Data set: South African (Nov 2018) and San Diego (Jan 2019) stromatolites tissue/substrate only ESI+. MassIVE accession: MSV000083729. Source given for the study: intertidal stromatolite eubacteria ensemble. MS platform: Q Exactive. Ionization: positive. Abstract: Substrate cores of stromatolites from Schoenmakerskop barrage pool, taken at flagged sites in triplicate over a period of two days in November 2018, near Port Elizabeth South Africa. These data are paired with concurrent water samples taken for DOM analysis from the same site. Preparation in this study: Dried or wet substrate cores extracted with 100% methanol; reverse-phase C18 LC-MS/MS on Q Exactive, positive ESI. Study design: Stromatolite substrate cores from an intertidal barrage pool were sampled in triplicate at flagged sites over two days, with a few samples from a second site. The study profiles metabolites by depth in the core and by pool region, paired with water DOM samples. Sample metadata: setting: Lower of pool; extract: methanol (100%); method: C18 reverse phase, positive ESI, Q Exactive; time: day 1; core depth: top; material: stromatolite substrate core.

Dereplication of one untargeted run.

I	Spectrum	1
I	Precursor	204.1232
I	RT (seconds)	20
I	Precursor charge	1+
	85.029 (100) C4H5O2+ loss of C5H13NO2
	128.951 (4)
	144.102 (3)
	145.050 (16) C6H9O4+ loss of C3H9N
	204.123 (45) precursor
Result: Composition C9H18NO4+; not identified further. Class: Carboxylic acids and derivatives. Estimated probability 1.00.

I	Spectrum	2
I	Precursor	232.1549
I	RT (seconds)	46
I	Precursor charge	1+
	85.029 (100) C4H5O2+ loss of C7H17NO2
	144.102 (3)
	173.081 (18) C8H13O4+ loss of C3H9N
	232.155 (44) precursor
Result: Composition C11H22NO4+; not identified further. Estimated probability 1.00.

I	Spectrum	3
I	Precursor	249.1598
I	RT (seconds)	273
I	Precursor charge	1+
	91.054 (11) C7H7+ loss of C7H14N2O2
	116.071 (6) C5H10NO2+ loss of C9H11N
	117.070 (30) C9H9+ loss of C5H12N2O2
	124.885 (4)
	134.097 (12) C9H12N+ loss of C5H9NO2
	152.107 (100) C9H14NO+ loss of C5H7NO
	162.092 (10) C10H12NO+ loss of C4H9NO
	224.803 (4)
	231.151 (5)
	249.160 (95) precursor
Result: Ion C14H21N2O2+, likely [M+H]+ of C14H20N2O2; structure open. Class: Carboxylic acids and derivatives. Estimated probability 0.99.
Chance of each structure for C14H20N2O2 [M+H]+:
- O=C(NC(CO)Cc1ccccc1)C1CCCN1 (48%)
- none of these (52%)

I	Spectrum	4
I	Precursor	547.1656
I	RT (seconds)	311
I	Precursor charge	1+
	396.126 (3)
	397.133 (12) C15H25O12+ loss of C8H6O3
	398.142 (15)
	425.129 (3)
	490.166 (7)
	491.176 (45) C21H31O13+ loss of C2O2
	502.167 (3)
	518.162 (6)
	519.171 (88) C22H31O14+ loss of CO
	547.165 (100) precursor
Result: Ion C23H31O15+; neutral C23H30O15, RDBE 9; structure open.

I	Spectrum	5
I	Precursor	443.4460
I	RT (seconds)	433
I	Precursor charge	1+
	81.070 (61) C6H9+
	83.086 (79) C6H11+
	85.101 (15) C6H13+
	95.086 (63) C7H11+
	97.101 (100) C7H13+
	109.101 (45) C8H13+
	111.117 (51) C8H15+
	123.117 (28) C9H15+
	125.132 (19) C9H17+
	407.425 (21) C28H55O+ loss of 2 H2O
Result: Ion C28H59O3+, likely [M+H]+ of C28H58O3; structure open. Estimated probability 0.99.
Chance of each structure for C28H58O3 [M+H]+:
- octacosane-1,10,28-triol, OCCCCCCCCCCCCCCCCCCC(O)CCCCCCCCCO (17%)
- octacosane-1,3,27-triol, CC(O)CCCCCCCCCCCCCCCCCCCCCCCC(O)CCO (6%)
- none of these (77%)

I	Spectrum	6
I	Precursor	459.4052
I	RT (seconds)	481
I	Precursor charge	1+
	81.070 (97) C6H9+
	83.086 (36) C6H11+
	95.086 (100) C7H11+
	97.101 (58) C7H13+
	107.086 (19) C8H11+
	109.101 (53) C8H13+
	111.117 (30) C8H15+
	121.101 (44) C9H13+
	123.117 (26) C9H15+
	135.117 (38) C10H15+
Result: Ion C27H55O5+, likely [M+H]+ of C27H54O5; structure open. Estimated probability 0.99.

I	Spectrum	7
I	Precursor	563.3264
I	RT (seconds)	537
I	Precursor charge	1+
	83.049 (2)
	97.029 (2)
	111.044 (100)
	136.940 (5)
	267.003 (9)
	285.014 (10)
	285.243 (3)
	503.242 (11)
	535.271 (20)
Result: Not annotated.

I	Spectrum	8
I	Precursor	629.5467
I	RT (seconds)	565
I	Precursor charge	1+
	84.045 (100) C4H6NO+
	114.055 (19) C5H8NO2+
	294.243 (39) C18H32NO2+
	300.290 (24) C18H38NO2+
	312.253 (47) C18H34NO3+
	330.264 (44) C18H36NO4+
	594.509 (34) C36H68NO5+ loss of H2O + NH3
	611.535 (28) C36H71N2O5+ loss of H2O
	612.520 (33) C36H70NO6+ loss of NH3
	629.545 (19) precursor
Result: Ion C36H73N2O6+, likely [M+H]+ of C36H72N2O6; structure open. Estimated probability 0.76.

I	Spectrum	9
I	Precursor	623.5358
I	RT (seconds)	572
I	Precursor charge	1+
	86.093 (5)
	94.058 (5)
	115.087 (100) C5H11N2O+
	116.071 (7) C5H10NO2+
	237.833 (5)
	269.169 (4)
	277.029 (5)
	351.300 (15) C21H39N2O2+
	369.311 (14) C21H41N2O3+
	623.533 (36) precursor
Result: Ion C37H71N2O5+, likely [M+H]+ of C37H70N2O5; structure open. Class: Carboxylic acids and derivatives. Estimated probability 0.97.
Chance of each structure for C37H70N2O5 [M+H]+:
- CCCCCCC=CCCCCCCCC(=O)OC(CCCCCCCC)CCCCCCC(=O)NC(CCCN)C(=O)O (30%)
- CCCCCCC=CCCCCCCCC(=O)OC(CCCCCCC)CCCCCCCC(=O)NC(CCCN)C(=O)O (in silico) (6%)
- CCCCCCC=CCCCCCCCC(=O)OC(CCCCCCCCCCCCC)CC(=O)NC(CCCN)C(=O)O (in silico) (5%)
- none of these (59%)

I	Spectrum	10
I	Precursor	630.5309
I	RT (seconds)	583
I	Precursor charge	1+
	84.045 (100) C4H6NO+
	102.055 (75) C4H8NO2+
	114.055 (34) C5H8NO2+
	294.243 (37) C18H32NO2+
	300.290 (43) C18H38NO2+
	312.255 (40) C18H34NO3+
	330.264 (15) C18H36NO4+
	594.510 (36) C36H68NO5+ loss of 2 H2O
	612.522 (37) C36H70NO6+ loss of H2O
	630.530 (16) precursor
Result: Ion C36H72NO7+, likely [M+H]+ of C36H71NO7; structure open. Estimated probability 0.97.

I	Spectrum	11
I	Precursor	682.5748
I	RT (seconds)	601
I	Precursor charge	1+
	115.087 (100) C5H11N2O+
	116.071 (32) C5H10NO2+
	133.097 (22) C5H13N2O2+
	172.108 (11) C7H14N3O2+
	308.259 (6) C19H34NO2+
	357.311 (9) C20H41N2O3+
	371.329 (11) C21H43N2O3+
	440.348 (9) C24H46N3O4+
	458.360 (5) C24H48N3O5+
	682.572 (40) precursor
Result: Ion C39H76N3O6+, likely [M+H]+ of C39H75N3O6; structure open. Class: Carboxylic acids and derivatives. Estimated probability 0.91.
Chance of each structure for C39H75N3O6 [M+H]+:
- CC(C)CCCCCCCCCCCC(=O)OC(CCCCCCCCCCCC(C)C)CC(=O)NCC(=O)NC(CCCN)C(=O)O (in silico) (21%)
- none of these (79%)

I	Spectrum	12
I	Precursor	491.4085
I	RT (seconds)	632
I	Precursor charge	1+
	83.086 (15) C6H11+
	121.065 (15) C8H9O+
	165.128 (100) C11H17O+
	177.128 (16) C12H17O+
	179.143 (9) C12H19O+
	181.122 (14) C11H17O2+
	195.138 (10) C12H19O2+
	205.122 (16) C13H17O2+
	223.133 (26) C13H19O3+
	473.399 (60) C31H53O3+ loss of H2O
Result: Ion formula probably C31H55O4+. Estimated probability 0.68.

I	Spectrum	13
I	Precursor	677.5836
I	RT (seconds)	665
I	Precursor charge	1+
	95.086 (4) C7H11+
	97.076 (4)
	115.087 (100) C5H11N2O+
	116.071 (12) C5H10NO2+
	263.237 (4) C18H31O+
	359.307 (8) C23H39N2O+
	377.316 (28) C23H41N2O2+
	378.299 (9) C23H40NO3+
	395.327 (16) C23H43N2O3+
	677.584 (25) precursor
Result: Ion C41H77N2O5+, likely [M+H]+ of C41H76N2O5; structure open. Class: Carboxylic acids and derivatives. Estimated probability 0.92.
Chance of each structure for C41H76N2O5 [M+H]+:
- CCCCCCCCC=CCCCCCCCC(=O)OC(C=CCCCCCCCC)CCCCCCC(=O)NC(CCCN)C(=O)O (6%)
- CCCCCCCCC=CCCCCCCCC(=O)OC(CCCCCC=CCCCCCCCC)CC(=O)NC(CCCN)C(=O)O (in silico) (5%)
- none of these (89%)

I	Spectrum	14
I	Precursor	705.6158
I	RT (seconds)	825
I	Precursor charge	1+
	115.087 (100) C5H11N2O+
	116.070 (19) C5H10NO2+
	176.955 (5)
	405.348 (23) C25H45N2O2+
	406.333 (10) C25H44NO3+
	423.357 (17) C25H47N2O3+
	431.186 (5)
	535.273 (5)
	635.190 (6)
	705.616 (29) precursor
Result: Ion C43H81N2O5+, likely [M+H]+ of C43H80N2O5; structure open. Class: Carboxylic acids and derivatives. Estimated probability 0.94.
Chance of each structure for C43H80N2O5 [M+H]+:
- CCCCCCCCC=CCCCCCCCC(=O)OC(CCCCCCCC=CCCCCCCCC)CC(=O)NC(CCCN)C(=O)O (in silico) (19%)
- CCCCCCCCC=CCCCCCCCC(=O)OC(C=CCCCCCCCC)CCCCCCCCC(=O)NC(CCCN)C(=O)O (6%)
- none of these (75%)
